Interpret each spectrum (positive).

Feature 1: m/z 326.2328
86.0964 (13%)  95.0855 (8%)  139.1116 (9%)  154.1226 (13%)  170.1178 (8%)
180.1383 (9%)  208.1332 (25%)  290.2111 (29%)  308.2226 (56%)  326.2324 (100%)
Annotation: Fragment formulas: 308.2226 C18H30NO3+, 290.2111 C18H28NO2+, 208.1332 C12H18NO2+, 154.1226 C9H16NO+, 139.1116 C9H15O+, 86.0964 C5H12N+. Composition C18H32NO4+; not identified further. Observed at 4.2 min.

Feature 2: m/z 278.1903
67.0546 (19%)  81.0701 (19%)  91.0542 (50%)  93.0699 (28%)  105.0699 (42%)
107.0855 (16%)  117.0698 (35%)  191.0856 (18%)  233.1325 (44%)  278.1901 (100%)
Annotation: Composition C20H24N+; not identified further. Observed at 4.4 min.

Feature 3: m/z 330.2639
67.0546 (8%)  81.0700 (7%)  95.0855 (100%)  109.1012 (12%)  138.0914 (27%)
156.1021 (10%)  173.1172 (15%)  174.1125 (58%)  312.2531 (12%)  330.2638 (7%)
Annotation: Peaks explained: 174.1125 C8H16NO3+, 173.1172 C9H17O3+, 138.0914 C8H12NO+, 95.0855 C7H11+. Composition C18H36NO4+; not identified further. Observed at 4.4 min.

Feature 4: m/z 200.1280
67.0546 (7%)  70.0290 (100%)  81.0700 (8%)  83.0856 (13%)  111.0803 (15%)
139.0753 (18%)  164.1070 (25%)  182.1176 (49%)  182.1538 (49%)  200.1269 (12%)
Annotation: Composition C10H18NO3+; not identified further. Observed at 4.5 min.

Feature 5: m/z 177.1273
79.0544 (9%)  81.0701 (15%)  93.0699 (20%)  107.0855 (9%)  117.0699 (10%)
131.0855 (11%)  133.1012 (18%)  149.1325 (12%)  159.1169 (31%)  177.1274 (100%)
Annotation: Main product ions: 159.1169 C12H15+, 149.1325 C11H17+, 133.1012 C10H13+, 131.0855 C10H11+, 93.0699 C7H9+, 81.0701 C6H9+. Composition C12H17O+; not identified further. Observed at 4.4 min.

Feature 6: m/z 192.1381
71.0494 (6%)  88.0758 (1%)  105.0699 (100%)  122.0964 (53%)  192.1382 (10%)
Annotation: Likely formula C12H17NO ([M+H]+, ion C12H18NO+). Observed at 4.0 min.
Candidates for C12H17NO [M+H]+, with the chance of each: N-Phenethylisobutyramide, CC(C)C(=O)NCCc1ccccc1, p=30% | C4 0 N-Acyl 2-phenylethylamine, CCCC(=O)NCCc1ccccc1, p=17% | not listed, p=53%

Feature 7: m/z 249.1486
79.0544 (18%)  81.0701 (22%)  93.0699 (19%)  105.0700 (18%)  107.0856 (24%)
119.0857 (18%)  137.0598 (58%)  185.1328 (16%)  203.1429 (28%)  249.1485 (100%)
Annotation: Likely formula C15H20O3 ([M+H]+, ion C15H21O3+). Observed at 4.3 min.

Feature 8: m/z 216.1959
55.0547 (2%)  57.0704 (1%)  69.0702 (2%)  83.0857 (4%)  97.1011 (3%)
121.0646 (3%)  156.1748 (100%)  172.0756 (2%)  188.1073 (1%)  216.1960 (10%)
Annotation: Fragment formulas: 156.1748 C10H22N+, 83.0857 C6H11+. Likely formula C12H25NO2 ([M+H]+, ion C12H26NO2+). Likely class: Carboxylic acids and derivatives. Observed at 4.3 min.

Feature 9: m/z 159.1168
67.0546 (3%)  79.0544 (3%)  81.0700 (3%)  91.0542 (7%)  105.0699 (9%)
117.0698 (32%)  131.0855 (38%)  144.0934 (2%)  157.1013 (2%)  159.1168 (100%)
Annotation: Composition C12H15+; not identified further. Observed at 4.4 min.

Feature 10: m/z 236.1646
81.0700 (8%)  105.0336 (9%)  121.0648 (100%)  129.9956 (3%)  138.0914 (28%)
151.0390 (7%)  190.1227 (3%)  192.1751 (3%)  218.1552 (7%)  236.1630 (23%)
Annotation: Fragment formulas: 138.0914 C8H12NO+, 121.0648 C8H9O+, 105.0336 C7H5O+, 81.0700 C6H9+. Likely formula C14H21NO2 ([M+H]+, ion C14H22NO2+). Likely class: Phenols. Observed at 4.0 min.
Candidates for C14H21NO2 [M+H]+, with the chance of each: N-hexanoyltyramine, CCCCCC(=O)NCCc1ccc(O)cc1, p=30% | not listed, p=70%

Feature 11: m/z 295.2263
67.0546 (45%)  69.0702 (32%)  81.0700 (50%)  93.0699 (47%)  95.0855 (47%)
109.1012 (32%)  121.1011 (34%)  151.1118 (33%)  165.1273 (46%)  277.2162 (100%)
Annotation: Peaks explained: 277.2162 C18H29O2+, 95.0855 C7H11+, 93.0699 C7H9+, 81.0700 C6H9+. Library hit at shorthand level: FA 18:3;O | C18H30O3 | [M+H]+. The places of the oxygens and of any double bond are not determined. Observed at 4.2 min.

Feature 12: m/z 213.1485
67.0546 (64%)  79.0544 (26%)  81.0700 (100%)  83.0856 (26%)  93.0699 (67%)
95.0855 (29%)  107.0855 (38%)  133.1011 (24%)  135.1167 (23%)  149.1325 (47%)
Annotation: Composition C12H21O3+; not identified further. Observed at 4.4 min.

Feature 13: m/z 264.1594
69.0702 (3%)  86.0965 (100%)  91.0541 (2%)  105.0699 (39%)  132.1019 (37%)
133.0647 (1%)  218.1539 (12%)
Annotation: Peaks explained: 105.0699 C8H9+, 86.0965 C5H12N+. Likely formula C15H21NO3 ([M+H]+, ion C15H22NO3+). Likely class: Carboxylic acids and derivatives. Observed at 4.4 min.

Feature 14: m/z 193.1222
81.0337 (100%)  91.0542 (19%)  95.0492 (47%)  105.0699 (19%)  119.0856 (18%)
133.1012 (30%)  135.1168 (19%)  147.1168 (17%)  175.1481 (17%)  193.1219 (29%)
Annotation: Peaks explained: 133.1012 C10H13+, 105.0699 C8H9+, 95.0492 C6H7O+, 81.0337 C5H5O+. Composition C12H17O2+; not identified further. Observed at 4.1 min.

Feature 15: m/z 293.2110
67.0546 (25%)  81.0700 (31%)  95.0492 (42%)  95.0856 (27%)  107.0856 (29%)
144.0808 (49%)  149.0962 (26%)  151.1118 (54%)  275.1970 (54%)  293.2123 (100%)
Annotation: Assigned ions: 151.1118 C10H15O+, 95.0492 C6H7O+. Composition C18H29O3+; not identified further. Likely class: Fatty Acyls. Observed at 4.2 min.

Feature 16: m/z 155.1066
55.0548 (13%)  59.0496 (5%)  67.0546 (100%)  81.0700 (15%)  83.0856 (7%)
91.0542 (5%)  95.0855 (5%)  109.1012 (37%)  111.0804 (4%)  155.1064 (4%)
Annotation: Composition C9H15O2+; not identified further. Observed at 4.4 min.

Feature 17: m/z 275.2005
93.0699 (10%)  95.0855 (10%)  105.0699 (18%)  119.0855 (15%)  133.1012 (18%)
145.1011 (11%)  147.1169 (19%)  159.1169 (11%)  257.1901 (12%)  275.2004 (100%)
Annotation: Composition C18H27O2+; not identified further. Observed at 4.1 min.

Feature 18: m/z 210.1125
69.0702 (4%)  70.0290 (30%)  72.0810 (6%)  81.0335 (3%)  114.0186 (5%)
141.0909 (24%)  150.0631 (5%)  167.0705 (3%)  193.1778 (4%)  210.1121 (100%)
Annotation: Composition C11H16NO3+; not identified further. Observed at 4.2 min.

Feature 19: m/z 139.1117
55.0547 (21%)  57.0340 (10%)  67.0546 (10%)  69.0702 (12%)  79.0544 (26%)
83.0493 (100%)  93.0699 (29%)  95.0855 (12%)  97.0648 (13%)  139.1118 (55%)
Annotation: Composition C9H15O+; not identified further. Observed at 4.1 min.

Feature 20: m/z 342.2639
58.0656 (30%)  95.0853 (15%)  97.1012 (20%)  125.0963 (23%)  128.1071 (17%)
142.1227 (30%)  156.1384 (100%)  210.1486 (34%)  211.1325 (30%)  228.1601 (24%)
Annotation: Ion formula probably C19H36NO4+. Observed at 4.3 min.

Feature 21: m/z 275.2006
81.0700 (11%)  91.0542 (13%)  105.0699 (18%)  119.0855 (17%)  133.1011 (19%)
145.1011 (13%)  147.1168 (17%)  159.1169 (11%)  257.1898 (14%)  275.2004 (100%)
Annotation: Composition C18H27O2+; not identified further. Likely class: Fatty Acyls. Observed at 4.5 min.

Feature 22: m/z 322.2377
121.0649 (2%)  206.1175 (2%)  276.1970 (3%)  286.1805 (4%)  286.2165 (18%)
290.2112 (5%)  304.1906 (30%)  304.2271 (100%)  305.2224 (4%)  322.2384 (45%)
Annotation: Likely formula C19H31NO3 ([M+H]+, ion C19H32NO3+). Observed at 4.2 min.

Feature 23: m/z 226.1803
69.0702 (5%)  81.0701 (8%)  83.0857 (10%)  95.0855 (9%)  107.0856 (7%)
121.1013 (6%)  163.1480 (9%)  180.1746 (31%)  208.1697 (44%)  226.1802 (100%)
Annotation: Fragments: 208.1697 C13H22NO+, 180.1746 C12H22N+. Composition C13H24NO2+; not identified further. Observed at 4.4 min.

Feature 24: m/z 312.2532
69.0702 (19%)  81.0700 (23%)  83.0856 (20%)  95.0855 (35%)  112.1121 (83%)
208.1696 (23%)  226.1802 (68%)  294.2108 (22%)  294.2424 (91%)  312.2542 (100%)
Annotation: Composition C18H34NO3+; not identified further. Observed at 4.2 min.

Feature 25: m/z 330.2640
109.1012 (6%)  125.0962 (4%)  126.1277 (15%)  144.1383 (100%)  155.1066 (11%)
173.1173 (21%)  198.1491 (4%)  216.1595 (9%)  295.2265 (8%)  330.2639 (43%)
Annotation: Peaks explained: 295.2265 C18H31O3+, 216.1595 C11H22NO3+, 173.1173 C9H17O3+, 155.1066 C9H15O2+, 144.1383 C8H18NO+, 126.1277 C8H16N+. Composition C18H36NO4+; not identified further. Observed at 4.1 min.

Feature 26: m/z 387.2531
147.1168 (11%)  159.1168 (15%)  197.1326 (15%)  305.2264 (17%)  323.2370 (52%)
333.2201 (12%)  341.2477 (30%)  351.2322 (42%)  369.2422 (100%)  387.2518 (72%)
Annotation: Peaks explained: 369.2422 C24H33O3+, 351.2322 C24H31O2+, 341.2477 C23H33O2+, 323.2370 C23H31O+, 305.2264 C23H29+, 159.1168 C12H15+. Composition C24H35O4+; not identified further. Likely class: Steroids and steroid derivatives. Observed at 4.3 min.

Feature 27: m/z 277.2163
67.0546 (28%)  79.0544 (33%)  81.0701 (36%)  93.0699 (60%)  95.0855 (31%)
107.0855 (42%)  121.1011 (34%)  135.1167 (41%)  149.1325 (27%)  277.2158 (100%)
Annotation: Composition C18H29O2+; not identified further. Observed at 4.5 min.

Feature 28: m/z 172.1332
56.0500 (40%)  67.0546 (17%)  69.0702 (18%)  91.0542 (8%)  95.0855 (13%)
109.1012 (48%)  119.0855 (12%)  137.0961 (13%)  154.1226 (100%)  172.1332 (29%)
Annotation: Composition C9H18NO2+; not identified further. Observed at 4.2 min.

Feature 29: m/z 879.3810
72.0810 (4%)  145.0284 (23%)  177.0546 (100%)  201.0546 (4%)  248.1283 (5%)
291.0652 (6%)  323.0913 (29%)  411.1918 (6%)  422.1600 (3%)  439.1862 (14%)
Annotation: No annotation. Observed at 4.2 min.

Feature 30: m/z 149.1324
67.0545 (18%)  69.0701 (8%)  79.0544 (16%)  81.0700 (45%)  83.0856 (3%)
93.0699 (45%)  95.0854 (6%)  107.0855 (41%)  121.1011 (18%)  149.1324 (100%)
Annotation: Assigned ions: 107.0855 C8H11+, 93.0699 C7H9+, 81.0700 C6H9+, 67.0545 C5H7+. Composition C11H17+; not identified further. Observed at 4.4 min.

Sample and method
Source given for the study: environmental samples
MS platform: Q Exactive
Method: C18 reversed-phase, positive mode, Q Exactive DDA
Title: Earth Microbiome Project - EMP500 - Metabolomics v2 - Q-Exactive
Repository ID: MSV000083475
